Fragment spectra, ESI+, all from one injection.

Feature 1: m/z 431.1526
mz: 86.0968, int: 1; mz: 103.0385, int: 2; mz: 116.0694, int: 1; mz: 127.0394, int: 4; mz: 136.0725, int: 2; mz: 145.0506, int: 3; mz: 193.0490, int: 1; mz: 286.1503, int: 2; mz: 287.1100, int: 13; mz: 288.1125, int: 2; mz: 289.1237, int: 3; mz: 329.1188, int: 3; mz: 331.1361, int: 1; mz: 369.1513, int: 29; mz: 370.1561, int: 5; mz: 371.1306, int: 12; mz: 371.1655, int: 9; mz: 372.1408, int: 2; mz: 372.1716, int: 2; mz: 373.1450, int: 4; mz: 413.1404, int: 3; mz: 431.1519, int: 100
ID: Ion C17H28NaO11+, likely [M+Na]+ of C17H28O11; structure open. Class: Saccharolipids. It comes off at 181 s.
Peaks: 103.0385 = C4H7O3+ | 127.0394 = C6H7O3+ | 145.0506 = C6H9O4+ | 193.0490 = C10H9O4+ | 287.1100 = C11H20NaO7+ | 331.1361 = C13H24NaO8+ | 369.1513 = C16H26NaO8+ | 371.1306 = C15H24NaO9+ | 413.1404 = C17H26NaO10+ | 431.1519 = C17H28NaO11+ (precursor)

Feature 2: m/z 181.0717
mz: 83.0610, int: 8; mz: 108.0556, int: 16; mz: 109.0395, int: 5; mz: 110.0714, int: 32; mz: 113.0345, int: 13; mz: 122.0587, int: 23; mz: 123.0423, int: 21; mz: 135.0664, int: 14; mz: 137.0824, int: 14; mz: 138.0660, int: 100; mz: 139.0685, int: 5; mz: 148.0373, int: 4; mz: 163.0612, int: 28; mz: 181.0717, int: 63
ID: Level 2: Theobromine | C7H8N4O2 | [M+H]+ | Cn1cnc2c1c(=O)[nH]c(=O)n2C A positional isomer or stereoisomer could give the same spectrum. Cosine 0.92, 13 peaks. It comes off at 33 s.
Peaks: 83.0610 = C4H7N2+ | 108.0556 = C5H6N3+ | 109.0395 = C5H5N2O+ | 110.0714 = C5H8N3+ | 113.0345 = C4H5N2O2+ | 122.0587 = C5H6N4+• | 123.0423 = C5H5N3O+• | 135.0664 = C6H7N4+ | 137.0824 = C6H9N4+ | 138.0660 = C6H8N3O+ | 163.0612 = C7H7N4O+ | 181.0717 = C7H9N4O2+ (precursor)

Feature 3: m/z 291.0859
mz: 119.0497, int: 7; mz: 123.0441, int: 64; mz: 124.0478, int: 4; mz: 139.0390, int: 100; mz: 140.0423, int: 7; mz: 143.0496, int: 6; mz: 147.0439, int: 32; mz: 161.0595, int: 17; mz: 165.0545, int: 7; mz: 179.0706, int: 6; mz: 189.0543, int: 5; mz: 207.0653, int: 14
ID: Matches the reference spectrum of epicatechin. Formula C15H14O6, ion [M+H]+, structure Oc1cc(O)c2c(c1)OC(c1ccc(O)c(O)c1)C(O)C2. The isomer 3`,4,4`,5,7-Pentahydroxyflavan (Oc1cc(O)c2c(c1)OC(c1ccc(O)c(O)c1)CC2O) fits about as well. It comes off at 102 s.
Peaks: 119.0497 = C8H7O+ | 123.0441 = C7H7O2+ | 139.0390 = C7H7O3+ | 143.0496 = C10H7O+ | 147.0439 = C9H7O2+ | 161.0595 = C10H9O2+ | 165.0545 = C9H9O3+ | 179.0706 = C10H11O3+ | 189.0543 = C11H9O3+ | 207.0653 = C11H11O4+

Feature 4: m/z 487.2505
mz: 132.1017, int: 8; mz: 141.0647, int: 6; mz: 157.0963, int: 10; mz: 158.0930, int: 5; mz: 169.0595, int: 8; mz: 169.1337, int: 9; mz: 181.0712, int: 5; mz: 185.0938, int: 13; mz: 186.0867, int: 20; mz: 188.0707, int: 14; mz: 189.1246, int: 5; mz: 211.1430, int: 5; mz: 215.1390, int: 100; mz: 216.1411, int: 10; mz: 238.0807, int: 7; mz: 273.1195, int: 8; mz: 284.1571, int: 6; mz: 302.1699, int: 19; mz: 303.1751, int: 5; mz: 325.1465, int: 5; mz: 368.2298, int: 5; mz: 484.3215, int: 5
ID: Ion C20H35N6O8+, likely [M+H]+ of C20H34N6O8; structure open. It comes off at 52 s.
Chance of each structure for C20H34N6O8 [M+H]+: CC(N)C(=O)NC(CC(N)=O)C(=O)NC(CO)C(=O)N1CCCC1C(=O)NC(C(=O)O)C(C)C (in silico): 13% | CC(C)C(NC(=O)C1CCCN1C(=O)C(CO)NC(=O)C(CCC(N)=O)NC(=O)CN)C(=O)O (in silico): 8% | other: 79%
Peaks: 132.1017 = C6H14NO2+ | 158.0930 = C6H12N3O2+ | 169.1337 = C9H17N2O+ | 186.0867 = C7H12N3O3+ | 188.0707 = C11H10NO2+ | 215.1390 = C10H19N2O3+ | 273.1195 = C10H17N4O5+ | 284.1571 = C8H22N5O6+ | 325.1465 = C9H21N6O7+

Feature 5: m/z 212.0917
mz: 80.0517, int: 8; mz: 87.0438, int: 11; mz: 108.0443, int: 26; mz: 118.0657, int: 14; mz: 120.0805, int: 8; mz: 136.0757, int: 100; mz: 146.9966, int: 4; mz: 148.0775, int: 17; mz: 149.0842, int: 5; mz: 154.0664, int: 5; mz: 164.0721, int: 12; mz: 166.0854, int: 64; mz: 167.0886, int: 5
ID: Ion C10H14NO4+, likely [M+H]+ of C10H13NO4; structure open. It comes off at 154 s.
Chance of each structure for C10H13NO4 [M+H]+: 4-[2-formyl-5-(hydroxymethyl)pyrrol-1-yl]butanoic acid, O=Cc1ccc(CO)n1CCCC(=O)O: 33% | 2-[2-formyl-5-(hydroxymethyl)pyrrol-1-yl]butanoic acid, CCC(C(=O)O)n1c(C=O)ccc1CO: 4% | other: 63%
Peaks: 87.0438 = C4H7O2+ | 108.0443 = C6H6NO+ | 118.0657 = C8H8N+ | 120.0805 = C8H10N+ | 136.0757 = C8H10NO+ | 166.0854 = C9H12NO2+

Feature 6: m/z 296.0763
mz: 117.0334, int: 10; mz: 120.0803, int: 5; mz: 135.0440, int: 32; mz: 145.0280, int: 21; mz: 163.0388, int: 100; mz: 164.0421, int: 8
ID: Composition C13H14NO7+; not identified further. Class: Carboxylic acids and derivatives. It comes off at 82 s.
Peaks: 117.0334 = C8H5O+ | 120.0803 = C8H10N+ | 135.0440 = C8H7O2+ | 145.0280 = C9H5O2+ | 163.0388 = C9H7O3+

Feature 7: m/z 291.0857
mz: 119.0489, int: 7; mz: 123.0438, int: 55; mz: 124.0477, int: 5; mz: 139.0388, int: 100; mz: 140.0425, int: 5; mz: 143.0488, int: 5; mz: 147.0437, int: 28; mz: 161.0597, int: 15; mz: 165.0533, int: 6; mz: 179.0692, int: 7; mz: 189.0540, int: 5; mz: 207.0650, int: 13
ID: Level 2: epicatechin | C15H14O6 | [M+H]+ | Oc1cc(O)c2c(c1)OC(c1ccc(O)c(O)c1)C(O)C2 Could also be 3`,4,4`,5,7-Pentahydroxyflavan (Oc1cc(O)c2c(c1)OC(c1ccc(O)c(O)c1)CC2O). It comes off at 179 s.
Peaks: 119.0489 = C8H7O+ | 123.0438 = C7H7O2+ | 139.0388 = C7H7O3+ | 143.0488 = C10H7O+ | 147.0437 = C9H7O2+ | 161.0597 = C10H9O2+ | 189.0540 = C11H9O3+ | 207.0650 = C11H11O4+

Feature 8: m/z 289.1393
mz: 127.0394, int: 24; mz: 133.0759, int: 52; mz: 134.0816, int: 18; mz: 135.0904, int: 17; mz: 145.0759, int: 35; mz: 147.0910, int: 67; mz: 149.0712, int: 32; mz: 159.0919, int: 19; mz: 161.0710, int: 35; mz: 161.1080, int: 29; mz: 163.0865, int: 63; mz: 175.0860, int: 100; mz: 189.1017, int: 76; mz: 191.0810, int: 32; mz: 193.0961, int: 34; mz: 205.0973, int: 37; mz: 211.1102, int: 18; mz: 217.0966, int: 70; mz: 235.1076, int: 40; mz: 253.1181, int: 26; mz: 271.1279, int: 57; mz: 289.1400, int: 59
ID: Ion C12H21N2O6+, likely [M+H]+ of C12H20N2O6; structure open. It comes off at 23 s.
Chance of each structure for C12H20N2O6 [M+H]+: 4-[6-(2,3,4-trihydroxybutyl)pyrazin-2-yl]butane-1,2,3-triol, OCC(O)C(O)Cc1cncc(CC(O)C(O)CO)n1: 9% | 4-[5-(2,3,4-trihydroxybutyl)pyrazin-2-yl]butane-1,2,3-triol, OCC(O)C(O)Cc1cnc(CC(O)C(O)CO)cn1 (in silico): 6% | other: 85%
Peaks: 127.0394 = C6H7O3+ | 133.0759 = C8H9N2+ | 145.0759 = C9H9N2+ | 147.0910 = C9H11N2+ | 149.0712 = C8H9N2O+ | 159.0919 = C10H11N2+ | 161.0710 = C9H9N2O+ | 161.1080 = C10H13N2+ | 163.0865 = C9H11N2O+ | 175.0860 = C10H11N2O+ | 189.1017 = C11H13N2O+ | 191.0810 = C10H11N2O2+ | 205.0973 = C11H13N2O2+ | 217.0966 = C12H13N2O2+ | 235.1076 = C12H15N2O3+ | 253.1181 = C12H17N2O4+ | 271.1279 = C12H19N2O5+ | 289.1400 = C12H21N2O6+ (precursor)

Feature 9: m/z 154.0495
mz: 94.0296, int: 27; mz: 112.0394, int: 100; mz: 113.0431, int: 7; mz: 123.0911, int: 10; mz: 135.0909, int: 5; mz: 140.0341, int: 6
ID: Ion C7H8NO3+, likely [M+H]+ of C7H7NO3; structure open. It comes off at 89 s.
Peaks: 94.0296 = C5H4NO+ | 112.0394 = C5H6NO2+ | 140.0341 = C6H6NO3+

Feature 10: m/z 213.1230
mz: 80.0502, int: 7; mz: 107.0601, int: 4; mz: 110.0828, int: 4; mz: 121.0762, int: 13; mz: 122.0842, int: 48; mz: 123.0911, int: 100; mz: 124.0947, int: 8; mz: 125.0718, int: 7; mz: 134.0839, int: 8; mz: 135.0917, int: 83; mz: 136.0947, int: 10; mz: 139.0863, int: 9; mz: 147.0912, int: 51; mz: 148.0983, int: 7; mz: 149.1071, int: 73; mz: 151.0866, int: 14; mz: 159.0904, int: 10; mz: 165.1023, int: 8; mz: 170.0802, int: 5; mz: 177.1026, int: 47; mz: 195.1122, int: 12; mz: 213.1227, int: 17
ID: Ion C10H17N2O3+, likely [M+H]+ of C10H16N2O3; structure open. It comes off at 42 s.
Chance of each structure for C10H16N2O3 [M+H]+: 4-(5,6-dimethylpyrazin-2-yl)butane-1,2,3-triol, Cc1ncc(CC(O)C(O)CO)nc1C: 13% | Cc1cnc(C)c(CC(O)C(O)CO)n1 (in silico): 6% | Cc1cnc(CC(O)C(O)CO)c(C)n1 (in silico): 3% | other: 78%
Peaks: 80.0502 = C5H6N+ | 107.0601 = C6H7N2+ | 121.0762 = C7H9N2+ | 122.0842 = C7H10N2+• | 123.0911 = C7H11N2+ | 125.0718 = C6H9N2O+ | 135.0917 = C8H11N2+ | 139.0863 = C7H11N2O+ | 147.0912 = C9H11N2+ | 149.1071 = C9H13N2+ | 151.0866 = C8H11N2O+ | 165.1023 = C9H13N2O+ | 177.1026 = C10H13N2O+ | 195.1122 = C10H15N2O2+ | 213.1227 = C10H17N2O3+ (precursor)

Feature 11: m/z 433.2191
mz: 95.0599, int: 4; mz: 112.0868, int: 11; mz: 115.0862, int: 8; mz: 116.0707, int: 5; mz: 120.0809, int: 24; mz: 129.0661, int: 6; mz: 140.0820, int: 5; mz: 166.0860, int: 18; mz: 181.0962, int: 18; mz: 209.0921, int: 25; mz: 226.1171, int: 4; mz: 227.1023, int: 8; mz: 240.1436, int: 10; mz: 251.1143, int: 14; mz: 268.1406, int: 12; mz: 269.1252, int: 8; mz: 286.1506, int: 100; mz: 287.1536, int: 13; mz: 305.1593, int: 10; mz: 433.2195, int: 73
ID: Ion C20H29N6O5+, likely [M+H]+ of C20H28N6O5; structure open. It comes off at 168 s.
Chance of each structure: N=C(N)NCCCC(NC(=O)C1CCC(=O)N1)C(=O)NC(Cc1ccccc1)C(=O)O as [M+H]+ (in silico): 14% | Glu-Arg-Phe, NC(N)=NCCCC(NC(=O)C(N)CCC(=O)O)C(=O)NC(Cc1ccccc1)C(=O)O as [M+H-H2O]+: 4% | other: 82%
Peaks: 95.0599 = C5H7N2+ | 112.0868 = C5H10N3+ | 115.0862 = C5H11N2O+ | 116.0707 = C5H10NO2+ | 120.0809 = C8H10N+ | 129.0661 = C5H9N2O2+ | 140.0820 = C6H10N3O+ | 166.0860 = C9H12NO2+ | 181.0962 = C7H11N5O+• | 209.0921 = C10H13N2O3+ | 227.1023 = C10H15N2O4+ | 251.1143 = C11H15N4O3+ | 268.1406 = C11H18N5O3+ | 269.1252 = C11H17N4O4+ | 286.1506 = C11H20N5O4+ | 433.2195 = C20H29N6O5+ (precursor)

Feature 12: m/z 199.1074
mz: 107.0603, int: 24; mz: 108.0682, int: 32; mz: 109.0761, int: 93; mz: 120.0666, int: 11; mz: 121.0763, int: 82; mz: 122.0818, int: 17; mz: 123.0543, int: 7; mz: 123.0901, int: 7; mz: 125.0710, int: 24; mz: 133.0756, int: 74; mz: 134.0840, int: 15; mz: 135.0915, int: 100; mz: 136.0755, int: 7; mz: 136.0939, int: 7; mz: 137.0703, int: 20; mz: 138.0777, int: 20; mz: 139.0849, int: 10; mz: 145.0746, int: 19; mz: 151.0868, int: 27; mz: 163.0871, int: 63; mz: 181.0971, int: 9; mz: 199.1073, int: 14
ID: Ion C9H15N2O3+, likely [M+H]+ of C9H14N2O3; structure open. Class: Diazines. It comes off at 28 s.
Chance of each structure for C9H14N2O3 [M+H]+: 2-Methyl-3-(2',3',4'-trihydroxybutyl)pyrazine, Cc1nccnc1CC(O)C(O)CO: 36% | 4-(6-methylpyrazin-2-yl)butane-1,2,3-triol, Cc1cncc(CC(O)C(O)CO)n1: 17% | other: 47%
Peaks: 107.0603 = C6H7N2+ | 108.0682 = C6H8N2+• | 109.0761 = C6H9N2+ | 120.0666 = C4H10NO3+ | 121.0763 = C7H9N2+ | 125.0710 = C6H9N2O+ | 133.0756 = C8H9N2+ | 134.0840 = C8H10N2+• | 135.0915 = C8H11N2+ | 136.0755 = C8H10NO+ | 137.0703 = C7H9N2O+ | 151.0868 = C8H11N2O+ | 163.0871 = C9H11N2O+ | 181.0971 = C9H13N2O2+ | 199.1073 = C9H15N2O3+ (precursor)

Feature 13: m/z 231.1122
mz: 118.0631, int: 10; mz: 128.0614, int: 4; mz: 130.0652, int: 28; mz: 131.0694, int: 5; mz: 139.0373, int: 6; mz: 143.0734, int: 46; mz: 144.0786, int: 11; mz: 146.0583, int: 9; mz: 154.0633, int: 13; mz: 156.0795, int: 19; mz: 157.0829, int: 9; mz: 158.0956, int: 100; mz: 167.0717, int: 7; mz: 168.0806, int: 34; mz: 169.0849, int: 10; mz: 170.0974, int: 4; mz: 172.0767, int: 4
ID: Tetrahydroharman-3-carboxylic acid, C13H14N2O2, [M+H]+, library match (level 2). SMILES C(=O)(O)C1Cc2c([nH]c3ccccc23)C(C)N1. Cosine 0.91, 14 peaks. It comes off at 107 s.
Peaks: 130.0652 = C9H8N+ indolylmethyl (quinolinium) | 143.0734 = C10H9N+• | 168.0806 = C12H10N+ | 170.0974 = C12H12N+

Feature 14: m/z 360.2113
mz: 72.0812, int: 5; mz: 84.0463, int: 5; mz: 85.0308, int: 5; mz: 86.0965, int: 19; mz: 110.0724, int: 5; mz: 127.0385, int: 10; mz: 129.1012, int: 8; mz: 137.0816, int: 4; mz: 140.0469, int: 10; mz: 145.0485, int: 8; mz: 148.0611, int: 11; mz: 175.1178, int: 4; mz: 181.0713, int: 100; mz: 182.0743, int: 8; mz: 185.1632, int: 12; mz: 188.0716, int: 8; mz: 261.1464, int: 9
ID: Ion C16H30N3O6+, likely [M+H]+ of C16H29N3O6; structure open. It comes off at 50 s.
Chance of each structure for C16H29N3O6 [M+H]+: Val-Leu-Glu, CC(C)CC(NC(=O)C(N)C(C)C)C(=O)NC(CCC(=O)O)C(=O)O: 15% | Leu-Val-Glu, CC(C)CC(N)C(=O)NC(C(=O)NC(CCC(=O)O)C(=O)O)C(C)C: 7% | Val-Ile-Glu, CCC(C)C(NC(=O)C(N)C(C)C)C(=O)NC(CCC(=O)O)C(=O)O: 4% | other: 74%
Peaks: 72.0812 = C4H10N+ | 86.0965 = C5H12N+ | 127.0385 = C6H7O3+ | 137.0816 = C5H13O4+ | 148.0611 = C5H10NO4+ | 181.0713 = C6H13O6+ | 188.0716 = C11H10NO2+

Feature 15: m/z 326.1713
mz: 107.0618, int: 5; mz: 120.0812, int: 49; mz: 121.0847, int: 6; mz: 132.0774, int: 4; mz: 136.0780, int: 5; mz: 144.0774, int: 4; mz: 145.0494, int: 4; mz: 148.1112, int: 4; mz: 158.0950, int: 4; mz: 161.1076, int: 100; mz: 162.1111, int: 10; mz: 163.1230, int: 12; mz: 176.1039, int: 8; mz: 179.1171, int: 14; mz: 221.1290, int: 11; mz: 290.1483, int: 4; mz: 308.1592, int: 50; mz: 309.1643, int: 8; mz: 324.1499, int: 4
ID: Ion formula probably C15H24N3O5+. It comes off at 58 s.
Peaks: 120.0812 = C8H10N+ | 132.0774 = C4H10N3O2+ | 144.0774 = C5H10N3O2+ | 145.0494 = C6H9O4+ | 161.1076 = C10H13N2+ | 163.1230 = C10H15N2+ | 176.1039 = C6H14N3O3+ | 179.1171 = C10H15N2O+ | 221.1290 = C12H17N2O2+ | 308.1592 = C15H22N3O4+

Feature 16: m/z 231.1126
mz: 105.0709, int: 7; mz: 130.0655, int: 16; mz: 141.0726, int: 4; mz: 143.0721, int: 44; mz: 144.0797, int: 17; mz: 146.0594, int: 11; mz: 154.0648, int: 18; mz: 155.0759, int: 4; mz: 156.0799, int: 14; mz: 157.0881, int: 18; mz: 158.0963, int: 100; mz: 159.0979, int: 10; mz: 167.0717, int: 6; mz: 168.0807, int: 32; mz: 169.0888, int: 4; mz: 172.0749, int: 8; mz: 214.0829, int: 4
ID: [M+H]+, C13H14N2O2, CC1NC(C(=O)O)Cc2c1[nH]c1ccccc21, Tetrahydroharman-3-carboxylic acid [level 2]. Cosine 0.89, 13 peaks. It comes off at 165 s.
Peaks: 130.0655 = C9H8N+ indolylmethyl (quinolinium) | 143.0721 = C10H9N+• | 146.0594 = C9H8NO+ | 154.0648 = C11H8N+ | 157.0881 = C11H11N+• | 158.0963 = C11H12N+ | 168.0807 = C12H10N+

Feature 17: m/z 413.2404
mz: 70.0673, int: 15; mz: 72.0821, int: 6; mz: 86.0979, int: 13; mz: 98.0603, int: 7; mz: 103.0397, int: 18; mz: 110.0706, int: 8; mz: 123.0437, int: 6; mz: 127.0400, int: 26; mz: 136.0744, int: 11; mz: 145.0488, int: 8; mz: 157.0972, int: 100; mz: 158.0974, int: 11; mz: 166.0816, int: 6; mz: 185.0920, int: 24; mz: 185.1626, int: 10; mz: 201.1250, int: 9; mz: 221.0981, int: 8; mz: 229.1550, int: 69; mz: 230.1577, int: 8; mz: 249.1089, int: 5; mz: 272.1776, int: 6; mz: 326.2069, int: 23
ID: Ion C19H33N4O6+, likely [M+H]+ of C19H32N4O6; structure open. It comes off at 169 s.
Chance of each structure for C19H32N4O6 [M+H]+: CCC(C)C(NC(=O)C1CCCN1C(=O)C1CCCN1C(=O)C(N)CO)C(=O)O (in silico): 7% | CC(C)CC(NC(=O)C1CCCN1C(=O)C1CCCN1C(=O)C(N)CO)C(=O)O (in silico): 6% | other: 87%
Peaks: 98.0603 = C5H8NO+ | 103.0397 = C4H7O3+ | 110.0706 = C5H8N3+ | 123.0437 = C7H7O2+ | 127.0400 = C6H7O3+ | 136.0744 = C6H8N4+• | 145.0488 = C6H9O4+ | 157.0972 = C7H13N2O2+ | 158.0974 = C11H12N+ | 166.0816 = C4H12N3O4+ | 185.0920 = C8H13N2O3+ | 229.1550 = C11H21N2O3+ | 249.1089 = C9H17N2O6+ | 326.2069 = C16H28N3O4+

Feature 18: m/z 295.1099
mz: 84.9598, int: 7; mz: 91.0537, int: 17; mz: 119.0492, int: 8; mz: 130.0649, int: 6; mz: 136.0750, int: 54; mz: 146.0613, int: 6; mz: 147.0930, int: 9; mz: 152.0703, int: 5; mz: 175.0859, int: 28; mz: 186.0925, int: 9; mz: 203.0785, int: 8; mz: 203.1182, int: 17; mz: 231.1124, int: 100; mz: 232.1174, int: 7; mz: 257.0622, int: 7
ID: Ion C14H19N2O3S+, likely [M+H]+ of C14H18N2O3S; structure open. It comes off at 122 s.
Peaks: 91.0537 = C7H7+ | 119.0492 = C8H7O+ | 130.0649 = C9H8N+ | 136.0750 = C8H10NO+ | 152.0703 = C8H10NO2+ | 175.0859 = C10H11N2O+ | 186.0925 = C12H12NO+ | 203.1182 = C12H15N2O+ | 231.1124 = C13H15N2O2+

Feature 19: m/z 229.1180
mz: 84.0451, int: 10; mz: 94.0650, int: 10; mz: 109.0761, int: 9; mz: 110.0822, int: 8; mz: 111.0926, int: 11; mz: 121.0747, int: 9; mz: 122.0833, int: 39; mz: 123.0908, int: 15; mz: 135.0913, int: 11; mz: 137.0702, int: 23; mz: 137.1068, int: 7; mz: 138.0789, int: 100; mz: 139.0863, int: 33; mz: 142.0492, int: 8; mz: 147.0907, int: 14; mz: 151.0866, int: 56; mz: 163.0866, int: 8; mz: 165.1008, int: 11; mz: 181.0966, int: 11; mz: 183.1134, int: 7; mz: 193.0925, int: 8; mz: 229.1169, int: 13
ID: Ion C10H17N2O4+, likely [M+H]+ of C10H16N2O4; structure open. It comes off at 31 s.
Chance of each structure for C10H16N2O4 [M+H]+: 1-(5,6-dimethylpyrazin-2-yl)butane-1,2,3,4-tetrol, Cc1ncc(C(O)C(O)C(O)CO)nc1C: 19% | other: 81%
Peaks: 84.0451 = C4H6NO+ | 94.0650 = C6H8N+ | 109.0761 = C6H9N2+ | 111.0926 = C6H11N2+ | 122.0833 = C7H10N2+• | 123.0908 = C7H11N2+ | 135.0913 = C8H11N2+ | 137.0702 = C7H9N2O+ | 137.1068 = C8H13N2+ | 138.0789 = C7H10N2O+• | 139.0863 = C7H11N2O+ | 142.0492 = C6H8NO3+ | 151.0866 = C8H11N2O+ | 163.0866 = C9H11N2O+ | 181.0966 = C9H13N2O2+ | 183.1134 = C9H15N2O2+ | 229.1169 = C10H17N2O4+ (precursor)

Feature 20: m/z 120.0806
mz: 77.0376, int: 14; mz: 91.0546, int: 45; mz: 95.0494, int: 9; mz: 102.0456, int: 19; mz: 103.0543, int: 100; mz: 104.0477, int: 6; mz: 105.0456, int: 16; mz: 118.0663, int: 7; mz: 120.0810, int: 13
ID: Composition C8H10N+; not identified further. It comes off at 27 s.
Peaks: 91.0546 = C7H7+ | 102.0456 = C8H6+• | 103.0543 = C8H7+ | 120.0810 = C8H10N+ (precursor)

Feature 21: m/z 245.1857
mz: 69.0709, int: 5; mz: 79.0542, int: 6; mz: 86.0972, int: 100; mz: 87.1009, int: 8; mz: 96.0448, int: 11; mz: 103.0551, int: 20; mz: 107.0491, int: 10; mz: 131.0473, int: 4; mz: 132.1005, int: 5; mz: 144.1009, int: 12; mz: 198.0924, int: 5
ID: Ion C12H25N2O3+, likely [M+H]+ of C12H24N2O3; structure open. It comes off at 164 s.
Chance of each structure for C12H24N2O3 [M+H]+: Leucylleucine, CC(C)CC(N)C(=O)NC(CC(C)C)C(=O)O: 30% | H-Leu-Ile-OH, CCC(C)C(NC(=O)C(N)CC(C)C)C(=O)O: 10% | other: 60%
Peaks: 69.0709 = C5H9+ | 79.0542 = C6H7+ | 86.0972 = C5H12N+ | 96.0448 = C5H6NO+ | 103.0551 = C8H7+ | 107.0491 = C7H7O+

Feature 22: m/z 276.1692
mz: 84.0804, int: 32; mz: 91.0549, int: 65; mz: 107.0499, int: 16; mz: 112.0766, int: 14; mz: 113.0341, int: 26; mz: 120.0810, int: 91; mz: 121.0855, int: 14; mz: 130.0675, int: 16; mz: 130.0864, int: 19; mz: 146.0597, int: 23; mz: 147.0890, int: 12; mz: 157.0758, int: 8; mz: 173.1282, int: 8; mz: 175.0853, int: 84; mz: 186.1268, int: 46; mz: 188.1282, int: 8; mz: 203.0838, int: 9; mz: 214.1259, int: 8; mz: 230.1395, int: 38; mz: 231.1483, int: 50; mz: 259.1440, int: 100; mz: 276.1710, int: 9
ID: Composition C15H22N3O2+; not identified further. Class: Carboxylic acids and derivatives. It comes off at 34 s.
Chance of each structure for C15H21N3O2 [M+H]+: 3-(4-aminobutyl)-6-benzylpiperazine-2,5-dione, NCCCCC1NC(=O)C(Cc2ccccc2)NC1=O: 41% | other: 59%
Peaks: 84.0804 = C5H10N+ | 91.0549 = C7H7+ | 107.0499 = C7H7O+ | 112.0766 = C6H10NO+ | 113.0341 = C4H5N2O2+ | 120.0810 = C8H10N+ | 130.0864 = C6H12NO2+ | 146.0597 = C9H8NO+ | 157.0758 = C10H9N2+ | 173.1282 = C8H17N2O2+ | 231.1483 = C14H19N2O+ | 259.1440 = C15H19N2O2+ | 276.1710 = C15H22N3O2+ (precursor)

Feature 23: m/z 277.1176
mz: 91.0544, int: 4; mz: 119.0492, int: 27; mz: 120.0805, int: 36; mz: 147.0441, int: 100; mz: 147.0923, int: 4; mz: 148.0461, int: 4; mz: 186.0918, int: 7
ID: Ion C14H17N2O4+, likely [M+H]+ of C14H16N2O4; structure open. It comes off at 147 s.
Peaks: 91.0544 = C7H7+ | 119.0492 = C8H7O+ | 120.0805 = C8H10N+ | 147.0441 = C9H7O2+ | 147.0923 = C9H11N2+ | 186.0918 = C12H12NO+

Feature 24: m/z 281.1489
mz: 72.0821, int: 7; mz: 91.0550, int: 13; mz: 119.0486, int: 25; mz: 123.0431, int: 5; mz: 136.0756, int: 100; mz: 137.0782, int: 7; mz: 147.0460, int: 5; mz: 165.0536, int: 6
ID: Ion C14H21N2O4+, likely [M+H]+ of C14H20N2O4; structure open. It comes off at 40 s.
Chance of each structure for C14H20N2O4 [M+H]+: CCCC(N)C(=O)NC(Cc1ccc(O)cc1)C(=O)O: 11% | Tyrosyl-Valine, CC(C)C(NC(=O)C(N)Cc1ccc(O)cc1)C(=O)O: 5% | CCC(CN)C(=O)NC(Cc1ccc(O)cc1)C(=O)O: 3% | other: 81%
Peaks: 91.0550 = C7H7+ | 119.0486 = C8H7O+ | 136.0756 = C8H10NO+

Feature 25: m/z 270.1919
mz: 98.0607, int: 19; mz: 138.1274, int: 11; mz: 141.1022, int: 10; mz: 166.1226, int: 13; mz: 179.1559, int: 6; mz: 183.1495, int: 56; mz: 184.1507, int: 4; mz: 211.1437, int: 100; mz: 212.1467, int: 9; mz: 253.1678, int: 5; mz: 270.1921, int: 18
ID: Ion C12H24N5O2+, likely [M+H]+ of C12H23N5O2; structure open. It comes off at 42 s.
Chance of each structure for C12H23N5O2 [M+H]+: cyclo(L-Leu-Arg), CC(C)CC1NC(=O)C(CCCNC(=N)N)NC1=O: 44% | CCC(C)C1NC(=O)C(CCCNC(=N)N)NC1=O (in silico): 7% | other: 49%
Peaks: 98.0607 = C5H8NO+ | 138.1274 = C9H16N+ | 141.1022 = C7H13N2O+ | 166.1226 = C10H16NO+ | 183.1495 = C10H19N2O+ | 211.1437 = C11H19N2O2+ | 270.1921 = C12H24N5O2+ (precursor)

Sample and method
Source given for the study: food metagenome
Mass spectrometer: maXis
Preparation in this study: Ethanol extraction of food samples; C18 reversed-phase UHPLC, Bruker maXis Impact QTOF, positive-mode data-dependent LC-MS/MS.
Food description: aztec chocolate dome
Extract: ethanol
Method: C18 RP-UHPLC, positive mode LC-MS/MS, Bruker maXis Impact
Material: Milk_chocolate_candy_plain
Title: GFOP - Food - Plate22 grain complex
Accession: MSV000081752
